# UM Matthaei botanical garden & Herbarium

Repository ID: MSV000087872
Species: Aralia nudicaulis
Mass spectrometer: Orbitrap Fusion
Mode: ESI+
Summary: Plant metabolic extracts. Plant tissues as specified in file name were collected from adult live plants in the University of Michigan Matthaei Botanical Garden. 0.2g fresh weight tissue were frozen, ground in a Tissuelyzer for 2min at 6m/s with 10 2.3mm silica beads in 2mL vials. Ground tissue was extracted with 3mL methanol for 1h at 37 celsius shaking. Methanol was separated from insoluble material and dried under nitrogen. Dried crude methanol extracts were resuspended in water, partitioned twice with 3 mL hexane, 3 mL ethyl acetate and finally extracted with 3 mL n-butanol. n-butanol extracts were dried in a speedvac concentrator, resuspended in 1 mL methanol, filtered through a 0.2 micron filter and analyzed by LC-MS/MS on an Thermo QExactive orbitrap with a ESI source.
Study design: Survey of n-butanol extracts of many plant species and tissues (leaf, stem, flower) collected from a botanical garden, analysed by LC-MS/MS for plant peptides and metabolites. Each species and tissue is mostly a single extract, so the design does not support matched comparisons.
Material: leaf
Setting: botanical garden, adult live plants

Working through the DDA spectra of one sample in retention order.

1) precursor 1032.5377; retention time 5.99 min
85.0291:488[C4H5O2+] 97.0288:420[C5H5O2+] 105.0186:816[C3H5O4+] 109.0288:189[C6H5O2+] 127.0391:999 145.0496:426 191.1792:330 231.0498:393[C9H11O7+] 249.0605:187[C9H13O8+] 273.0612:295[C11H13O8+] 363.0927:178[C14H19O11+] 409.3459:508[C29H45O+] 437.3409:449[C30H45O2+] 455.3519:649[C30H47O3+]
C50H82NO21+; most likely C50H78O21 as [M+NH4]+. No structure assigned.

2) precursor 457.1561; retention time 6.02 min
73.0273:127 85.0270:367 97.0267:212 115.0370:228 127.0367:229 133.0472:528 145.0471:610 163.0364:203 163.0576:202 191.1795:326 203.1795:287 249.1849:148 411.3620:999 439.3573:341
Unassigned.

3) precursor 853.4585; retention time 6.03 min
85.0290:554[C4H5O2+] 97.0288:502[C5H5O2+] 105.0186:519[C3H5O4+] 109.0289:271[C6H5O2+] 127.0390:999 145.0494:457 189.1636:339 203.1794:465 207.1746:307[C14H23O+] 231.0498:385[C9H11O7+] 273.0606:390[C11H13O8+] 409.3463:457[C29H45O+] 437.3417:902[C30H45O2+] 455.3533:290[C30H47O3+]
C44H69O16+; most likely C44H68O16 as [M+H]+. No structure assigned.

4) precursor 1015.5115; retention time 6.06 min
85.0289:429[C4H5O2+] 97.0289:423[C5H5O2+] 105.0185:678[C3H5O4+] 127.0391:780 145.0496:530 149.1323:513 189.1642:382 203.1792:459 207.1752:372[C14H23O+] 213.0396:257[C9H9O6+] 231.0493:432[C9H11O7+] 409.3470:679[C29H45O+] 437.3406:999[C30H45O2+] 455.3513:446[C30H47O3+]
C50H79O21+; most likely C50H78O21 as [M+H]+. No structure assigned.

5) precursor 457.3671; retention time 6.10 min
85.0290:196 95.0860:224[C7H11+] 109.1015:225[C8H13+] 123.1170:203[C9H15+] 137.1325:212 145.0495:209 189.1638:230 191.1794:713 203.1795:522 249.1849:316[C16H25O2+] 393.3513:189[C29H45+ (loss of CH2O2 + H2O)] 411.3621:589[C29H47O+ (loss of CH2O2)] 439.3572:483[C30H47O2+ (loss of H2O)] 457.3676:999[C30H49O3+ precursor]
[M+H]+ of C30H48O3. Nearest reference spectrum Oleanolic acid, CC1(C)CCC2(C(=O)O)CCC3(C)C(=CCC4C5(C)CCC(O)C(C)(C)C5CCC43C)C2C1; the fit is partial, so an isomer is as likely. The spectrum does not separate it from Ursolic acid (CC1CCC2(C(=O)O)CCC3(C)C(=CCC4C5(C)CCC(O)C(C)(C)C5CCC43C)C2C1C).

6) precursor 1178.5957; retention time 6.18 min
85.0290:365[C4H5O2+] 97.0288:415[C5H5O2+] 105.0186:794[C3H5O4+] 109.0286:235[C6H5O2+] 127.0391:999 145.0495:592 213.0394:194[C9H9O6+] 223.0601:241[C11H11O5+] 231.0498:735[C9H11O7+] 249.0599:345[C9H13O8+] 273.0602:299[C11H13O8+] 345.0814:283[C14H17O10+] 363.0919:305[C14H19O11+] 439.3578:320[C30H47O2+]
C56H92NO25+; most likely C56H88O25 as [M+NH4]+. No structure assigned. Class: Prenol lipids.

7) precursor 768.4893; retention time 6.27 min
85.0289:187[C4H5O2+] 97.0288:159[C5H5O2+] 127.0389:104 133.0496:118 145.0497:182 191.1794:584 201.1636:123 203.1795:303 205.1951:347[C15H25+] 217.1949:117[C16H25+] 247.1692:272[C16H23O2+] 249.1847:122[C16H25O2+] 393.3514:145[C29H45+] 439.3570:999[C30H47O2+]
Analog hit: Zingibroside R1 | CC1(C)CCC2(C(=O)O)CCC3(C)C(=CCC4C5(C)CCC(OC6OC(C(=O)O)C(O)C(O)C6OC6OC(CO)C(O)C(O)C6O)C(C)(C)C5CCC43C)C2C1 | [M+NH4]+ | delta -43.9898 | -CO2. (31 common, 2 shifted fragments) Likely C41H66O12, observed as [M+NH4]+. Likely change: a carboxyl group missing. The scaffold is a hypothesis.

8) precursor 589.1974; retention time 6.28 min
73.0291:360[C3H5O2+] 85.0290:459[C4H5O2+] 97.0289:475[C5H5O2+] 115.0392:506[C5H7O3+] 127.0391:317 133.0496:999[C5H9O4+] 145.0496:530 163.0600:275[C6H11O5+] 191.1793:394 203.1800:222 259.0822:192[C11H15O7+] 265.0911:259[C10H17O8+] 295.1025:172[C11H19O9+] 439.3569:186
The ion is C22H37O18+.

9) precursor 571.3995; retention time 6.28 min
73.0289:139 149.1326:84 163.1483:88 177.1632:82 187.1481:89[C14H19+] 189.1637:320 191.1794:832 201.1641:133 203.1795:999 205.1946:107[C15H25+] 249.1845:309[C16H25O2+] 305.2103:82 323.2218:245[C19H31O4+] 439.3557:179[C30H47O2+ (loss of C5H8O4)]
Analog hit: Ursolic acid | CC1CCC2(C(=O)O)CCC3(C)C(=CCC4C5(C)CCC(O)C(C)(C)C5CCC43C)C2C1C | [M+H-H2O]+ | delta +132.0423 | +C5H8O4. (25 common, 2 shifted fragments) That gives C35H55O6+. The scaffold is a hypothesis.

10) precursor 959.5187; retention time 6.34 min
85.0289:554[C4H5O2+] 91.0395:265[C3H7O3+] 97.0288:164[C5H5O2+] 127.0391:382 145.0496:953 163.0600:907[C6H11O5+] 189.1639:193 201.1638:144 203.1795:278 207.1747:214[C14H23O+] 391.3363:143[C29H43+] 409.3464:340[C29H45O+] 437.3416:999[C30H45O2+] 455.3522:439[C30H47O3+]
[M+H]+ of C48H78O19: 3-Glu(1-2)Glu-28-Glu Hederagenin (NMR), CC1(C)CCC2(C(=O)OC3OC(CO)C(O)C(O)C3O)CCC3(C)C(=CCC4C5(C)CCC(OC6OC(CO)C(O)C(O)C6OC6OC(CO)C(O)C(O)C6O)C(C)(CO)C5CCC43C)C2C1, or an isomer much like it.

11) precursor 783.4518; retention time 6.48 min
85.0288:297[C4H5O2+] 97.0289:245[C5H5O2+] 133.0492:253[C5H9O4+] 145.0493:256 184.0731:368 203.1430:405[C14H19O+] 203.1790:218 207.1738:276[C14H23O+] 407.3312:354[C29H43O+] 409.3466:230[C29H45O+] 425.3418:306[C29H45O2+] 435.3258:322 453.3363:999[C30H45O3+] 471.3458:305[C30H47O4+]
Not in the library, but it fragments like Cauloside C (CC1(C)CCC2(C(=O)O)CCC3(C)C(=CCC4C5(C)CCC(OC6OCC(O)C(O)C6OC6OC(CO)C(O)C(O)C6O)C(C)(CO)C5CCC43C)C2C1) offset by +15.9949 = +O. (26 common, 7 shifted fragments) Formula C41H66O14, [M+H]+. The link is tentative.

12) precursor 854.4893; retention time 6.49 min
85.0290:567[C4H5O2+] 97.0289:352[C5H5O2+] 105.0186:738[C3H5O4+] 109.0288:229[C6H5O2+] 127.0391:999 145.0497:547 191.1796:540 203.1796:269 205.1952:427[C15H25+] 231.0503:417[C9H11O7+] 247.1692:227[C16H23O2+] 249.0601:208[C9H13O8+] 273.0602:440[C11H13O8+] 439.3570:824[C30H47O2+]
C44H72NO15+; most likely C44H68O15 as [M+NH4]+. No structure assigned.

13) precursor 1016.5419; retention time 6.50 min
85.0289:330[C4H5O2+] 97.0289:302[C5H5O2+] 105.0186:431[C3H5O4+] 127.0391:684 145.0495:346 191.1795:492 203.1795:233 205.1951:446[C15H25+] 231.0499:366[C9H11O7+] 247.1691:305[C16H23O2+] 273.0602:332[C11H13O8+] 393.3514:284[C29H45+] 411.3622:213[C29H47O+] 439.3570:999[C30H47O2+]
C50H82NO20+; most likely C50H78O20 as [M+NH4]+. No structure assigned.

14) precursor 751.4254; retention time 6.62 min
85.0289:290[C4H5O2+] 97.0288:293[C5H5O2+] 115.0391:173[C5H7O3+] 127.0391:206 133.0497:260[C5H9O4+] 145.0494:212 175.1483:246[C13H19+] 189.1640:201 205.1590:176[C14H21O+] 219.1379:271[C14H19O2+] 375.3039:190[C28H39+] 393.3151:182[C28H41O+] 421.3099:999[C29H41O2+] 439.3203:409[C29H43O3+]
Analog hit: Cauloside C | CC1(C)CCC2(C(=O)O)CCC3(C)C(=CCC4C5(C)CCC(OC6OCC(O)C(O)C6OC6OC(CO)C(O)C(O)C6O)C(C)(CO)C5CCC43C)C2C1 | [M+H]+ | delta -16.0313 | -CH4. 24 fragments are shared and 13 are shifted. Ion C40H63O13+, neutral C40H62O13. Treat the relationship as a lead only.

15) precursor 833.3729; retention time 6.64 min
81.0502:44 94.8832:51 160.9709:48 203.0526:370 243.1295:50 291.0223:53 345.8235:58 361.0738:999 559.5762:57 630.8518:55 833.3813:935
Unassigned.

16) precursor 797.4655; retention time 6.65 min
85.0290:294[C4H5O2+] 91.0395:236[C3H7O3+] 145.0495:277 149.1324:196 163.0601:295[C6H11O5+] 189.1636:292 201.1638:250 203.1794:373 207.1743:262[C14H23O+] 391.3360:203[C29H43+] 409.3462:362[C29H45O+] 437.3413:999[C30H45O2+] 455.3520:345[C30H47O3+] 519.2929:594
C42H69O14+; most likely C42H68O14 as [M+H]+. No structure assigned.
Structure candidates for C42H68O14 [M+H]+, most likely first: CC1(C)CCC2(C(=O)O)CCC3(C)C(=CCC4C5(C)CCC(OC6OC(CO)C(O)C(O)C6OC6OC(CO)C(O)C(O)C6O)C(C)(CO)C5CCC43C)C2C1: 0.10; not listed: 0.90

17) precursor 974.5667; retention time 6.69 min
85.0289:633[C4H5O2+] 97.0289:382[C5H5O2+] 115.0393:189[C5H7O3+] 127.0390:370 133.0495:289[C5H9O4+] 145.0495:999 163.0600:361[C6H11O5+] 191.1795:175 259.0814:217[C11H15O7+] 295.1022:179[C11H19O9+] 409.3462:351[C29H45O+] 437.3413:596[C30H45O2+] 455.3515:567[C30H47O3+] 974.5747:162[C49H84NO18+ precursor]
C49H84NO18+; most likely C49H80O18 as [M+NH4]+. No structure assigned.

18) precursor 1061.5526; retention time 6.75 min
85.0290:304[C4H5O2+] 97.0289:502[C5H5O2+] 115.0392:519[C5H7O3+] 127.0386:184 133.0494:346[C5H9O4+] 145.0496:342 189.1642:190 203.1786:206 241.0708:159[C11H13O6+] 259.0812:227[C11H15O7+] 295.1026:353[C11H19O9+] 409.3472:349[C29H45O+] 437.3414:999[C30H45O2+] 455.3521:571[C30H47O3+]
C52H85O22+; most likely C52H84O22 as [M+H]+. No structure assigned.

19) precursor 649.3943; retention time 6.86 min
109.1015:241[C8H13+] 111.0810:190[C7H11O+] 141.0182:796[C6H5O4+] 149.1328:317 163.1481:230 177.1636:250 189.1637:518 201.1639:458 203.1796:799 215.1799:257[C16H23+] 391.3356:303[C29H43+] 409.3465:677[C29H45O+] 437.3413:999[C30H45O2+] 455.3524:290[C30H47O3+ (loss of C6H10O7)]
[M+H]+ of C36H56O10: CC1(C)CCC2(C(=O)O)CCC3(C)C(=CCC4C5(C)CCC(OC6OC(C(=O)O)C(O)C(O)C6O)C(C)(CO)C5CCC43C)C2C1, or an isomer much like it.
Structure candidates for C36H56O10 [M+H]+, most likely first: CC1(C)CCC2(C(=O)O)CCC3(C)C(=CCC4C5(C)CCC(OC6OC(C(=O)O)C(O)C(O)C6O)C(C)(CO)C5CCC43C)C2C1: 0.32; not listed: 0.68

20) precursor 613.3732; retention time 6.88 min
81.0704:633[C6H9+] 95.0860:904[C7H11+] 109.1014:848[C8H13+] 147.1167:580[C11H15+] 149.1324:549 161.1327:575[C12H17+] 187.1479:527[C14H19+] 189.1640:848 201.1634:591 203.1796:806 261.2210:656[C18H29O+] 335.2574:999[C21H35O3+] 337.2733:605[C21H37O3+] 567.3688:627[C35H51O6+ (loss of CH2O2)]
The ion is C36H53O8+.

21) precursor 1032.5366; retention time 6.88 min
85.0289:468[C4H5O2+] 97.0288:366[C5H5O2+] 105.0186:747[C3H5O4+] 109.0287:261[C6H5O2+] 127.0391:999 145.0495:570 159.0287:146[C6H7O5+] 213.0393:192[C9H9O6+] 223.0601:236[C11H11O5+] 231.0498:695[C9H11O7+] 249.0603:312[C9H13O8+] 273.0602:250[C11H13O8+] 345.0812:220[C14H17O10+] 363.0917:242[C14H19O11+]
C50H82NO21+; most likely C50H78O21 as [M+NH4]+. No structure assigned.

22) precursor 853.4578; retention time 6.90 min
85.0289:296[C4H5O2+] 97.0288:425[C5H5O2+] 105.0186:480[C3H5O4+] 127.0391:650 145.0495:342 149.1321:219 189.1636:443 203.1795:451 207.1747:301[C14H23O+] 231.0500:247[C9H11O7+] 391.3370:266[C29H43+] 409.3462:445[C29H45O+] 437.3414:999[C30H45O2+] 455.3503:337[C30H47O3+]
C44H69O16+; most likely C44H68O16 as [M+H]+. No structure assigned.

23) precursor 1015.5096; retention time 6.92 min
85.0289:458[C4H5O2+] 97.0289:467[C5H5O2+] 105.0186:818[C3H5O4+] 109.0285:239[C6H5O2+] 127.0391:999 145.0496:562 231.0499:607[C9H11O7+] 249.0606:243[C9H13O8+] 273.0606:339[C11H13O8+] 345.0818:248[C14H17O10+] 363.0906:225 409.3466:225[C29H45O+] 437.3410:627[C30H45O2+] 455.3512:297[C30H47O3+]
The ion is C50H79O21+.

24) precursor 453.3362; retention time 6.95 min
95.0859:119[C7H11+] 109.1013:138[C8H13+] 149.1327:117 175.1478:103[C13H19+] 187.1485:153[C14H19+] 189.1637:168 201.1636:288 203.1794:207 205.1590:93[C14H21O+] 215.1790:120[C16H23+] 247.1692:118[C16H23O2+] 407.3312:284 435.3254:372[C30H43O2+ (loss of H2O)] 453.3359:999[C30H45O3+ precursor]
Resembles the [M+H]+ spectrum of methyl betulonate (C=C(C)C1CCC2(C(=O)OC)CCC3(C)C(CCC4C5(C)CCC(=O)C(C)(C)C5CCC43C)C12, m/z 469.3676); the precursor differs by -CH4. (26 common, 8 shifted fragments) So [M+H]+ of C30H44O3. The link is tentative.

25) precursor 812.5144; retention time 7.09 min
85.0289:160[C4H5O2+] 97.0290:118[C5H5O2+] 133.0493:126[C5H9O4+] 145.0495:151 149.1326:129 184.0733:166[C9H12O4+•] 189.1639:139 201.1639:109 203.1792:215 207.1741:152[C14H23O+] 391.3360:98[C29H43+] 409.3462:280[C29H45O+] 437.3413:999[C30H45O2+] 455.3519:444[C30H47O3+]
C43H74NO13+; most likely C43H70O13 as [M+NH4]+. No structure assigned. Class: Prenol lipids.

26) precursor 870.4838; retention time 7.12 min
85.0289:485[C4H5O2+] 97.0288:376[C5H5O2+] 105.0186:735[C3H5O4+] 109.0287:236[C6H5O2+] 127.0391:999 145.0495:543 191.1794:256 223.0600:154[C11H11O5+] 231.0498:440[C9H11O7+] 249.0603:195[C9H13O8+] 273.0601:249[C11H13O8+] 409.3463:331[C29H45O+] 437.3414:284[C30H45O2+] 455.3516:402[C30H47O3+]
C44H72NO16+; most likely C44H68O16 as [M+NH4]+. No structure assigned.

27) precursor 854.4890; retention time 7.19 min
85.0289:81[C4H5O2+] 95.0859:76[C7H11+] 127.0390:143 163.1481:78 189.1636:78 191.1794:999 203.1794:245 205.1951:317[C15H25+] 247.1691:207[C16H23O2+] 249.1848:160[C16H25O2+] 261.1848:83[C17H25O2+] 393.3512:233[C29H45+] 411.3618:153 439.3569:865[C30H47O2+]
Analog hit: Wedelin | CC1(C)CCC2(C(=O)OC3OC(CO)C(O)C(O)C3O)CCC3(C)C(=CCC4C5(C)CCC(OC6OC(C(=O)O)C(O)C(O)C6O)C(C)(C)C5CCC43C)C2C1 | [M+NH4]+ | delta +42.0106 | +C2H2O. (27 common, 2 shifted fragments) That gives C44H68O15 ([M+NH4]+). Treat the relationship as a lead only.

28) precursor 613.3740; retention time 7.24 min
95.0859:448[C7H11+] 109.1014:404[C8H13+] 149.1325:356 161.1325:339[C12H17+] 189.1637:473 203.1793:454 259.2054:444[C18H27O+] 261.2210:528[C18H29O+] 333.2422:381[C21H33O3+] 335.2578:999[C21H35O3+] 337.2736:586[C21H37O3+] 437.3406:459[C30H45O2+ (loss of C6H8O6)] 567.3679:660[C35H51O6+ (loss of CH2O2)] 595.4712:690
The ion is C36H53O8+.

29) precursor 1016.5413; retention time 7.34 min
85.0289:410[C4H5O2+] 97.0288:410[C5H5O2+] 105.0185:829[C3H5O4+] 109.0287:208[C6H5O2+] 127.0390:999 145.0495:497 213.0392:172[C9H9O6+] 223.0601:235[C11H11O5+] 231.0498:640[C9H11O7+] 249.0602:331[C9H13O8+] 273.0603:327[C11H13O8+] 345.0814:259[C14H17O10+] 363.0914:288[C14H19O11+] 439.3569:211[C30H47O2+]
C50H82NO20+; most likely C50H78O20 as [M+NH4]+. No structure assigned. Class: Prenol lipids.

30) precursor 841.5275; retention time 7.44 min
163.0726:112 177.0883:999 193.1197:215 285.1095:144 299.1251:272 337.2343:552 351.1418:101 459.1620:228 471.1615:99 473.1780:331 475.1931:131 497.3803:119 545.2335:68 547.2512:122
No confident match or formula.

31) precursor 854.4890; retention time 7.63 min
85.0289:521[C4H5O2+] 97.0288:408[C5H5O2+] 105.0185:733[C3H5O4+] 109.0287:235[C6H5O2+] 127.0391:999 145.0495:566 191.1793:507 203.1793:272 205.1952:322[C15H25+] 231.0499:496[C9H11O7+] 247.1689:211[C16H23O2+] 273.0602:330[C11H13O8+] 345.0815:201[C14H17O10+] 439.3569:783[C30H47O2+]
C44H72NO15+; most likely C44H68O15 as [M+NH4]+. No structure assigned.
